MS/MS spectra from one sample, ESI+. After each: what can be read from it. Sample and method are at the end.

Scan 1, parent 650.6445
very strong (> 70 %): m/z 632.6334 [C42H82NO2+ (H2O lost)]
strong (30–70 %): m/z 264.2688 [C18H34N+]
medium (10–30 %): m/z 650.6452 [precursor] 614.6240 [C42H80NO+ (2 H2O lost)] 282.2791 [C18H36NO+]
weak (≤ 10 %): m/z 252.2688 [C17H34N+] 602.6205 368.3900 630.6083
-> Lipid: Cer 18:1;O2/24:0 (C42H83NO3, [M+H]+). RT = 9.0 min

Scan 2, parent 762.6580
very strong (> 70 %): m/z 762.6590 [precursor]
medium (10–30 %): m/z 467.4084 [C29H55O4+] 465.3937 [C29H53O4+] 489.3935 [C31H53O4+] 575.5012 [C37H67O4+ (C10H21NO2 lost)] 545.4546 [C35H61O4+] 573.4842 463.3775 [C29H51O4+]
weak (≤ 10 %): m/z 517.4243 [C33H57O4+] 601.5196 [C39H69O4+ (C8H19NO2 lost)]
-> Lipid: TG 44:3 (C47H84O6, [M+NH4]+). RT = 9.4 min

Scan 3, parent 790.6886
very strong (> 70 %): m/z 790.6877 [precursor] 493.4245 [C31H57O4+]
strong (30–70 %): m/z 573.4868 [C37H65O4+] 519.4399 [C33H59O4+] 491.4095 [C31H55O4+] 601.5178 [C39H69O4+ (C10H23NO2 lost)]
medium (10–30 %): m/z 517.4253 [C33H57O4+] 545.4554 [C35H61O4+] 495.4398 [C31H59O4+] 575.5018 [C37H67O4+]
-> [M+NH4]+ of TG 46:3, C49H88O6 (rule-based lipid annotation). RT = 9.7 min

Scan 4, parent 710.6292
very strong (> 70 %): m/z 710.6298 [precursor]
strong (30–70 %): m/z 493.4252 [C31H57O4+] 411.3467 [C25H47O4+] 521.4556 [C33H61O4+ (C10H23NO2 lost)]
medium (10–30 %): m/z 465.3939 [C29H53O4+] 549.4854 437.3613 [C27H49O4+] 439.3781 [C27H51O4+]
weak (≤ 10 %): m/z 467.4101 [C29H55O4+] 577.5252
-> triacylglycerol; TG 40:1; C43H80O6; [M+NH4]+. Only the total of carbons and double bonds is known. RT = 9.2 min

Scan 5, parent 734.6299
very strong (> 70 %): m/z 734.6290 [precursor]
strong (30–70 %): m/z 575.5015 [C37H67O4+ (C8H17NO2 lost)]
medium (10–30 %): m/z 461.3616 [C29H49O4+] 437.3615 [C27H49O4+]
weak (≤ 10 %): m/z 439.3786 [C27H51O4+] 435.3472 [C27H47O4+] 463.3785 [C29H51O4+] 717.6090 [C45H81O6+ (NH3 lost)] 517.4244 573.4865
-> [M+NH4]+ of TG 42:3, C45H80O6 (rule-based lipid annotation). RT = 9.1 min

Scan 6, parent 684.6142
very strong (> 70 %): m/z 467.4100 [C29H55O4+] 684.6129 [precursor]
strong (30–70 %): m/z 439.3787 [C27H51O4+]
medium (10–30 %): m/z 495.4404 [C31H59O4+ (C10H23NO2 lost)]
weak (≤ 10 %): m/z 411.3473 [C25H47O4+] 183.1745 211.2051
-> [M+NH4]+ of TG 38:0, C41H78O6 (rule-based lipid annotation). RT = 9.1 min

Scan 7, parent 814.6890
very strong (> 70 %): m/z 814.6885 [precursor]
medium (10–30 %): m/z 519.4404 [C33H59O4+] 597.4871 [C39H65O4+] 517.4239 [C33H57O4+] 797.6630 [C51H89O6+ (NH3 lost)]
weak (≤ 10 %): m/z 521.4563 [C33H61O4+] 493.4241 [C31H57O4+] 599.5010 [C39H67O4+] 543.4413 [C35H59O4+] 571.4715 [C37H63O4+]
-> triacylglycerol; TG 48:5; C51H88O6; [M+NH4]+. RT = 9.6 min

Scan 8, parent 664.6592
very strong (> 70 %): m/z 646.6492 [C43H84NO2+ (H2O lost)]
strong (30–70 %): m/z 278.2849 [C19H36N+]
medium (10–30 %): m/z 664.6614 [precursor]
weak (≤ 10 %): m/z 628.6376 [C43H82NO+ (2 H2O lost)] 264.2695 [C18H34N+] 296.2953 647.4568 616.6400 266.2846 368.3925
-> Ion C43H86NO3+, likely [M+H]+ of C43H85NO3; structure open. RT = 9.1 min

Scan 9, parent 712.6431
very strong (> 70 %): m/z 712.6430 [precursor]
strong (30–70 %): m/z 439.3783 [C27H51O4+] 495.4404 [C31H59O4+] 467.4089 [C29H55O4+]
medium (10–30 %): m/z 523.4714 [C33H63O4+ (C10H23NO2 lost)] 551.5031 [C35H67O4+ (C8H19NO2 lost)]
weak (≤ 10 %): m/z 411.3471 [C25H47O4+] 579.5312 183.1752 239.2367
-> Lipid: TG 40:0 (C43H82O6, [M+NH4]+). Only the total of carbons and double bonds is known. RT = 9.6 min

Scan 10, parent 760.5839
very strong (> 70 %): m/z 184.0732 [C5H15NO4P+] 439.3770 [C27H51O4+] 601.5203 [C39H69O4+ (C3H14NO4P lost)]
strong (30–70 %): m/z 543.4400 463.3788 [C29H51O4+]
medium (10–30 %): m/z 461.3625 743.6173 573.4846 575.5049 [C37H67O4+ (C5H16NO4P lost)] 465.3957 [C29H53O4+]
-> phosphatidylcholine; PC 34:1; C42H82NO8P; [M+H]+. Only the total of carbons and double bonds is known. RT = 9.2 min

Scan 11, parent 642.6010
very strong (> 70 %): m/z 607.5670 [C39H75O4+ (H2O + NH3 lost)]
strong (30–70 %): m/z 341.3063 [C21H41O3+]
medium (10–30 %): m/z 642.6088 [precursor]
weak (≤ 10 %): m/z 625.5811 [C39H77O5+ (NH3 lost)] 369.3336 313.2759 267.2699
-> Lipid: DG 18:0_18:0 (C39H76O5, [M+NH4]+). RT = 8.9 min

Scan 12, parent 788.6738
very strong (> 70 %): m/z 788.6760 [precursor]
strong (30–70 %): m/z 491.4109 [C31H55O4+]
medium (10–30 %): m/z 599.5044 [C39H67O4+ (C10H23NO2 lost)] 493.4252 [C31H57O4+] 771.6495 [C49H87O6+ (NH3 lost)]
weak (≤ 10 %): m/z 571.4726 [C37H63O4+] 489.3934 [C31H53O4+] 517.4258 [C33H57O4+] 184.0735 519.4420 [C33H59O4+]
-> triacylglycerol; TG 46:4; C49H86O6; [M+NH4]+. RT = 9.4 min

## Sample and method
Sample origin: Homo sapiens
Study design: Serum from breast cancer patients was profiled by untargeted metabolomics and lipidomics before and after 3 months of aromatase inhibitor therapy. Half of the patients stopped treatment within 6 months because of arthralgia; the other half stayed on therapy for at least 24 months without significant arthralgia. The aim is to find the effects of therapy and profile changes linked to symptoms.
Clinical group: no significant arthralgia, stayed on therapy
Time: 3 months
Material: serum
Treatment: aromatase inhibitor therapy
Method: positive mode
Dataset: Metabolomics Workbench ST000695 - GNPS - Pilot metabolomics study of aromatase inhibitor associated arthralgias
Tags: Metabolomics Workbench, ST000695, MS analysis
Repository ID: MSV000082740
